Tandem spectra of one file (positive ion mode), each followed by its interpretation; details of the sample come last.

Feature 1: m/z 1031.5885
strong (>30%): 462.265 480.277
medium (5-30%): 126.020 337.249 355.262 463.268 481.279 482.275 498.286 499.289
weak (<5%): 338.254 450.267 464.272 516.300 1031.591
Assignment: The ion is C52H91N2O14S2+. Likely class: Steroids and steroid derivatives. Estimated probability 1.00. Elutes at 243 s.
Structure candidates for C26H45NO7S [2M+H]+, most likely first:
  taurohyocholic acid, CC(CCC(=O)NCCS(=O)(=O)O)C1CCC2C3C(O)C(O)C4CC(O)CCC4(C)C3CCC12C 30%
  not listed 70%
Fragment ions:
  126.020: C2H8NO3S+
  1031.591: C52H91N2O14S2+ precursor

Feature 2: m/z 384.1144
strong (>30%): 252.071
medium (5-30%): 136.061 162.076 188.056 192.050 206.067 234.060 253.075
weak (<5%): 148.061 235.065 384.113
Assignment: Level 2: S-N6-succinyladenosine | C14H17N5O8 | [M+H]+ | O=C(O)CC(Nc1ncnc2c1ncn2C1OC(CO)C(O)C1O)C(=O)O. Compound class: Nucleosides, nucleotides, and analogues / Purine nucleosides. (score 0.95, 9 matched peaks). Elutes at 35 s.
Fragment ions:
  136.061: C5H6N5+ protonated adenine
  148.061: C6H6N5+
  188.056: C8H6N5O+
  252.071: C9H10N5O4+ (piece *n1cnc2c(NC(CC(=O)O)C(=O)O)ncnc21)
  384.113: C14H18N5O8+ precursor

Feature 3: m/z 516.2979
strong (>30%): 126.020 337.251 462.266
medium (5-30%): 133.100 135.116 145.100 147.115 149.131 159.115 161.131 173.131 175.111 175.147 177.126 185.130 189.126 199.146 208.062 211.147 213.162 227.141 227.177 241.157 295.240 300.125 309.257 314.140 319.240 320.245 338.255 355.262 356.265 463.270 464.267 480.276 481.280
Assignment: Ion C26H46NO7S+, likely [M+H]+ of C26H45NO7S; structure open. Likely class: Steroids and steroid derivatives. Estimated probability 0.99. Elutes at 238 s.
Structure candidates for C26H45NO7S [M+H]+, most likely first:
  taurohyocholic acid, CC(CCC(=O)NCCS(=O)(=O)O)C1CCC2C3C(O)C(O)C4CC(O)CCC4(C)C3CCC12C 30%
  CC(CCC(=O)NCCS(=O)(=O)O)C1CCC2C3(O)CCC4CC(O)CCC4(C)C3CC(O)C12C 5%
  CC(CCC(=O)NCCS(=O)(=O)O)C1CCC2C3CC(O)C4CC(O)CCC4(C)C3CC(O)C12C 3%
  not listed 62%
Fragment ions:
  126.020: C2H8NO3S+
  133.100: C10H13+
  135.116: C10H15+
  145.100: C11H13+
  147.115: C11H15+
  149.131: C11H17+
  159.115: C12H15+
  161.131: C12H17+
  173.131: C13H17+
  175.111: C12H15O+
  175.147: C13H19+
  177.126: C12H17O+
  185.130: C14H17+
  189.126: C13H17O+
  199.146: C15H19+
  208.062: C7H14NO4S+
  211.147: C16H19+
  213.162: C16H21+
  227.141: C16H19O+
  227.177: C17H23+
  241.157: C17H21O+
  300.125: C14H22NO4S+
  314.140: C15H24NO4S+
  462.266: C26H40NO4S+ (loss of 3 H2O)
  480.276: C26H42NO5S+ (loss of 2 H2O)

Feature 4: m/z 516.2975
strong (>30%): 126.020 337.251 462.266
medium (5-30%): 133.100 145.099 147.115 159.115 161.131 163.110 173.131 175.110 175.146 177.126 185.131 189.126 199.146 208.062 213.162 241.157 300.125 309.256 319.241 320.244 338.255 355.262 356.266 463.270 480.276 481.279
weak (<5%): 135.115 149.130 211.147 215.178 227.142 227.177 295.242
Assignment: [M+H]+, C26H45NO7S, CC(CCC(=O)NCCS(=O)(=O)O)C1CCC2C3C(O)C(O)C4CC(O)CCC4(C)C3CCC12C, taurohyocholic acid [level 2]. Class: Lipids and lipid-like molecules > Steroids and steroid derivatives. Elutes at 243 s.
Fragment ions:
  126.020: C2H8NO3S+
  133.100: C10H13+
  135.115: C10H15+
  145.099: C11H13+
  147.115: C11H15+
  149.130: C11H17+
  159.115: C12H15+
  161.131: C12H17+
  163.110: C11H15O+
  173.131: C13H17+
  175.110: C12H15O+
  175.146: C13H19+
  177.126: C12H17O+
  185.131: C14H17+
  189.126: C13H17O+
  199.146: C15H19+
  208.062: C7H14NO4S+ (piece *C(C)CCC(=O)NCCS(=O)(=O)O)
  211.147: C16H19+
  213.162: C16H21+
  215.178: C16H23+
  227.142: C16H19O+
  227.177: C17H23+
  241.157: C17H21O+
  300.125: C14H22NO4S+
  462.266: C26H40NO4S+ (loss of 3 H2O)
  480.276: C26H42NO5S+ (loss of 2 H2O)

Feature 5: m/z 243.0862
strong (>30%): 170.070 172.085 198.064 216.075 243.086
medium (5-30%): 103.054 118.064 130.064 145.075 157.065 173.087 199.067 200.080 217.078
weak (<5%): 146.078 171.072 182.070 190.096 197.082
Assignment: lumichrome, C12H10N4O2, [M+H]+, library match (level 2). SMILES Cc1cc2nc3[nH]c(=O)[nH]c(=O)c3nc2cc1C. Class: Organoheterocyclic compounds > Pteridines and derivatives. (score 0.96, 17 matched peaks). Elutes at 212 s.
Fragment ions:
  103.054: C8H7+
  118.064: C8H8N+
  130.064: C9H8N+
  145.075: C9H9N2+ (loss of C3H2N2O2)
  170.070: C10H8N3+ (loss of C2H3NO2)
  172.085: C10H10N3+ (loss of C2HNO2)
  182.070: C11H8N3+ (loss of CH3NO2)
  197.082: C11H9N4+ (loss of CH2O2)
  198.064: C11H8N3O+ (loss of CH3NO)
  200.080: C11H10N3O+ (loss of HNCO)
  216.075: C11H10N3O2+ (loss of HCN)
  243.086: C12H11N4O2+ precursor

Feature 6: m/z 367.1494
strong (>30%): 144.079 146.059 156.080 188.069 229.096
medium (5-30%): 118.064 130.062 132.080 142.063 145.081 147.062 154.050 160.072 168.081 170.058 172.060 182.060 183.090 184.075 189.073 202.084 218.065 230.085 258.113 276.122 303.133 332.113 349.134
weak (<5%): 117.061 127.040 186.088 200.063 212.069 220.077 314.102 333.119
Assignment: [M+H]+ of C17H22N2O7. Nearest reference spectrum 1-beta-D-Glucopyranosyl-L-tryptophan, NC(Cc1cn(C2OC(CO)C(O)C(O)C2O)c2ccccc12)C(=O)O; the fit is partial, so an isomer is as likely. Belongs to Nucleosides, nucleotides, and analogues > Nucleoside and nucleotide analogues. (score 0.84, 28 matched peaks). Elutes at 49 s.
Fragment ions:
  118.064: C8H8N+
  132.080: C9H10N+
  144.079: C10H10N+
  146.059: C9H8NO+
  156.080: C11H10N+
  168.081: C12H10N+
  170.058: C11H8NO+
  172.060: C7H10NO4+
  182.060: C12H8NO+
  183.090: C12H11N2+
  184.075: C12H10NO+
  188.069: C11H10NO2+
  202.084: C12H12NO2+
  218.065: C8H12NO6+
  229.096: C13H13N2O2+
  276.122: C15H18NO4+ (loss of C2H5NO3)
  303.133: C16H19N2O4+ (loss of CH2O2 + H2O)
  314.102: C17H16NO5+ (loss of 2 H2O + NH3)

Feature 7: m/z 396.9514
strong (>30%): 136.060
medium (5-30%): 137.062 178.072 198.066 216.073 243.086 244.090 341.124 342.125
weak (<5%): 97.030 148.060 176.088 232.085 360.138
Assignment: No annotation. Elutes at 144 s.

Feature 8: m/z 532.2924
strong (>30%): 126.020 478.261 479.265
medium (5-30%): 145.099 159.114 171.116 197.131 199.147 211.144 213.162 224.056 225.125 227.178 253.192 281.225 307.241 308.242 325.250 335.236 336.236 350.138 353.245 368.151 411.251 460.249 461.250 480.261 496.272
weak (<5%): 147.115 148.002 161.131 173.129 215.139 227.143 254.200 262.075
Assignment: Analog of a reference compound (CC(CCC(O)C(C)C(=O)NCCS(=O)(=O)O)C1CCC2C3C(O)CC4CC(O)CCC4(C)C3CC(O)C12C); mass difference -42.0470, -C3H6. Likely C26H45NO8S, observed as [M+H]+. The scaffold is a hypothesis. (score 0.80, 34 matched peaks). Elutes at 248 s.
Fragment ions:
  126.020: C2H8NO3S+
  145.099: C11H13+
  147.115: C11H15+
  159.114: C12H15+
  161.131: C12H17+
  171.116: C13H15+
  197.131: C15H17+
  199.147: C15H19+
  213.162: C16H21+
  225.125: C16H17O+
  227.178: C17H23+
  253.192: C19H25+
  353.245: C24H33O2+
  460.249: C26H38NO4S+ (loss of H8O4)
  478.261: C26H40NO5S+ (loss of 3 H2O)
  480.261: C22H42NO8S+ (loss of C4H4)
  496.272: C26H42NO6S+ (loss of 2 H2O)

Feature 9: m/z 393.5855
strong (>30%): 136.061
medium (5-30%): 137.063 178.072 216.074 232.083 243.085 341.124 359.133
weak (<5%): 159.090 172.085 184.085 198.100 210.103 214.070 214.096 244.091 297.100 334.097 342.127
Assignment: No annotation. Elutes at 144 s.

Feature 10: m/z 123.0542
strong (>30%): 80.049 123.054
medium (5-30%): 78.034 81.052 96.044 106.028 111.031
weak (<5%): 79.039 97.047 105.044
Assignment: The ion is C6H7N2O+. Likely class: Pyridines and derivatives. Estimated probability 1.00. Elutes at 19 s.
Fragment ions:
  78.034: C5H4N+ (loss of CH3NO)
  80.049: C5H6N+ (loss of HNCO)
  96.044: C5H6NO+ (loss of HCN)
  106.028: C6H4NO+ (loss of NH3)
  123.054: C6H7N2O+ precursor

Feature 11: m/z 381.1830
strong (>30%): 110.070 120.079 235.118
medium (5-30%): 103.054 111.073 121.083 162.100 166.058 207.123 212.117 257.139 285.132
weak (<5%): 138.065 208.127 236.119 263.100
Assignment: No confident match or formula. Elutes at 215 s.

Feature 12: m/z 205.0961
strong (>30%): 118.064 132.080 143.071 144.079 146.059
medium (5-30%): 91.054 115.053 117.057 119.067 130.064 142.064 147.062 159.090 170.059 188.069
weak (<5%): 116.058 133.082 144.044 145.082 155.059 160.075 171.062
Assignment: C11H12N2O2, seen as [M+H]+. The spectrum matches Tryptophan, NC(Cc1c[nH]c2ccccc12)C(=O)O (MSI level 2). Belongs to Indoles and derivatives. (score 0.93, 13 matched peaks). Elutes at 53 s.
Fragment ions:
  91.054: C7H7+
  115.053: C9H7+ (loss of C2H6N2O2)
  118.064: C8H8N+ (piece *c1c[nH]c2ccccc12)
  130.064: C9H8N+ indolylmethyl (quinolinium)
  132.080: C9H10N+ (piece *Cc1c[nH]c2ccccc12)
  142.064: C10H8N+ (loss of CH5NO2)
  144.079: C10H10N+ (loss of CH3NO2)
  146.059: C9H8NO+ (loss of C2H5NO)
  159.090: C10H11N2+ tryptophan immonium
  170.059: C11H8NO+ (loss of H2O + NH3)
  188.069: C11H10NO2+ (loss of NH3)

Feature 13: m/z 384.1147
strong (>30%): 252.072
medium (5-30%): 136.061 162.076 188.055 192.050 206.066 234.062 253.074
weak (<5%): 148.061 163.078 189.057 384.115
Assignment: C14H17N5O8, seen as [M+H]+. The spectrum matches S-N6-succinyladenosine, O=C(O)CC(Nc1ncnc2c1ncn2C1OC(CO)C(O)C1O)C(=O)O (MSI level 2). Compound class: Nucleosides, nucleotides, and analogues / Purine nucleosides. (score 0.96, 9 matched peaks). Elutes at 36 s.
Fragment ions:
  136.061: C5H6N5+ protonated adenine
  148.061: C6H6N5+
  188.055: C8H6N5O+
  206.066: C8H8N5O2+
  252.072: C9H10N5O4+ (piece *n1cnc2c(NC(CC(=O)O)C(=O)O)ncnc21)
  384.115: C14H18N5O8+ precursor

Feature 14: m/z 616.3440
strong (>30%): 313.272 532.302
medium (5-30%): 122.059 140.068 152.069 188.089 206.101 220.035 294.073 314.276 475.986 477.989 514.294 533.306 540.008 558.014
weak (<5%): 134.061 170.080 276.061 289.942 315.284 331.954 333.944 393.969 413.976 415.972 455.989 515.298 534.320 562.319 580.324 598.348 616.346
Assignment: Ion C27H55NO12P+, likely [M+H]+ of C27H54NO12P; structure open. Likely class: Glycerophospholipids. Estimated probability 0.91. Elutes at 380 s.
Structure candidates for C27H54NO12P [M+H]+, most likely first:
  CCCCCCCCCCCCCCCC(=O)OCC(O)COP(=O)(O)OCCNCC1(O)OCC(O)C(O)C1O 41%
  CCCCCCCCCCCCCCCC(=O)OC(CO)COP(=O)(O)OCCNCC1(O)OCC(O)C(O)C1O 13%
  not listed 46%
Fragment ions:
  122.059: C7H8NO+
  152.069: C8H10NO2+
  188.089: C8H14NO4+
  206.101: C8H16NO5+
  220.035: C7H11NO5P+
  313.272: C19H37O3+
  532.302: C26H47NO8P+ (loss of CH8O4)
  616.346: C27H55NO12P+ precursor

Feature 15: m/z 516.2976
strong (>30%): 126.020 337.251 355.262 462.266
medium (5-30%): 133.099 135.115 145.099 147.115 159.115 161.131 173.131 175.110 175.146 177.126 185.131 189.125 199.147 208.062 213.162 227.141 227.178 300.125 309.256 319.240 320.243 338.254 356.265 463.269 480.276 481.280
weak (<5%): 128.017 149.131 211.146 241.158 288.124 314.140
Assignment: Neutral formula C26H45NO7S ([M+H]+); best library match taurohyocholic acid, SMILES C1CC(O)CC2C(O)C(O)C3C4CCC(C(C)CCC(=O)NCCS(=O)(=O)O)C4(C)CCC3C12C. Class: Steroids and steroid derivatives. Elutes at 241 s.
Fragment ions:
  126.020: C2H8NO3S+
  133.099: C10H13+
  135.115: C10H15+
  145.099: C11H13+
  147.115: C11H15+
  149.131: C11H17+
  159.115: C12H15+
  161.131: C12H17+
  173.131: C13H17+
  175.110: C12H15O+
  175.146: C13H19+
  177.126: C12H17O+
  185.131: C14H17+
  189.125: C13H17O+
  199.147: C15H19+
  208.062: C7H14NO4S+ (piece *C(C)CCC(=O)NCCS(=O)(=O)O)
  211.146: C16H19+
  213.162: C16H21+
  227.141: C16H19O+
  227.178: C17H23+
  241.158: C17H21O+
  288.124: C13H22NO4S+
  300.125: C14H22NO4S+
  314.140: C15H24NO4S+
  462.266: C26H40NO4S+ (loss of 3 H2O)
  480.276: C26H42NO5S+ (loss of 2 H2O)

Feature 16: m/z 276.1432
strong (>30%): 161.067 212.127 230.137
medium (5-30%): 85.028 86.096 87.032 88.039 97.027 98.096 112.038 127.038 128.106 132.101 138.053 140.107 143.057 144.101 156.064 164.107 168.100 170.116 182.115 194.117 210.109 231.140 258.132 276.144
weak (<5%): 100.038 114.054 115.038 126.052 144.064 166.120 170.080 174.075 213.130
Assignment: The ion is C12H22NO6+. Likely class: Carboxylic acids and derivatives. Estimated probability 1.00. Elutes at 23 s.
Fragment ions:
  85.028: C4H5O2+
  86.096: C5H12N+
  88.039: C3H6NO2+
  97.027: C5H5O2+
  98.096: C6H12N+
  112.038: C5H6NO2+
  115.038: C5H7O3+
  127.038: C6H7O3+
  128.106: C7H14NO+
  132.101: C6H14NO2+
  138.053: C7H8NO2+
  140.107: C8H14NO+
  144.064: C6H10NO3+
  144.101: C7H14NO2+
  156.064: C7H10NO3+
  164.107: C10H14NO+
  168.100: C9H14NO2+
  170.116: C9H16NO2+
  182.115: C10H16NO2+ (loss of C2H6O4)
  194.117: C11H16NO2+ (loss of CH6O4)
  212.127: C11H18NO3+ (loss of CH2O2 + H2O)
  230.137: C11H20NO4+ (loss of CH2O2)
  258.132: C12H20NO5+ (loss of H2O)
  276.144: C12H22NO6+ precursor

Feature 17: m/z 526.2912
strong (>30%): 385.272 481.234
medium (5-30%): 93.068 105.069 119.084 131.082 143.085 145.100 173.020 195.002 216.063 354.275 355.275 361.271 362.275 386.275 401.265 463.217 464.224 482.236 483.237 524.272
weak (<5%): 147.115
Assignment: Level 3: LPE 22:6 | C27H44NO7P | [M+H]+. Elutes at 376 s.
Fragment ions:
  93.068: C7H9+
  105.069: C8H9+
  119.084: C9H11+
  143.085: C11H11+
  145.100: C11H13+
  147.115: C11H15+
  173.020: C3H10O6P+
  195.002: C5H8O6P+
  216.063: C12H10NO3+
  361.271: C23H37O3+
  385.272: C25H37O3+
  463.217: C25H36O6P+ (loss of C2H9NO)
  481.234: C25H38O7P+ (loss of C2H7N)

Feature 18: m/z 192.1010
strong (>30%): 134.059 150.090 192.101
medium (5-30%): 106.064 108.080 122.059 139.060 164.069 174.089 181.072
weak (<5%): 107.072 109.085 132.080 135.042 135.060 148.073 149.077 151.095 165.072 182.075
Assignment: The ion is C11H14NO2+. Likely class: Pyridines and derivatives. Estimated probability 1.00. Elutes at 153 s.
Fragment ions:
  106.064: C7H8N+ (loss of C4H6O2)
  108.080: C7H10N+ (loss of C4H4O2)
  122.059: C7H8NO+ (loss of C4H6O)
  132.080: C9H10N+ (loss of C2H4O2)
  134.059: C8H8NO+ (loss of C3H6O)
  135.042: C8H7O2+ (loss of C3H7N)
  148.073: C9H10NO+ (loss of C2H4O)
  150.090: C9H12NO+ (loss of C2H2O)
  164.069: C9H10NO2+ (loss of C2H4)
  174.089: C11H12NO+ (loss of H2O)
  192.101: C11H14NO2+ precursor

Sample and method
Source: Mus musculus
Acquired on: impact
Study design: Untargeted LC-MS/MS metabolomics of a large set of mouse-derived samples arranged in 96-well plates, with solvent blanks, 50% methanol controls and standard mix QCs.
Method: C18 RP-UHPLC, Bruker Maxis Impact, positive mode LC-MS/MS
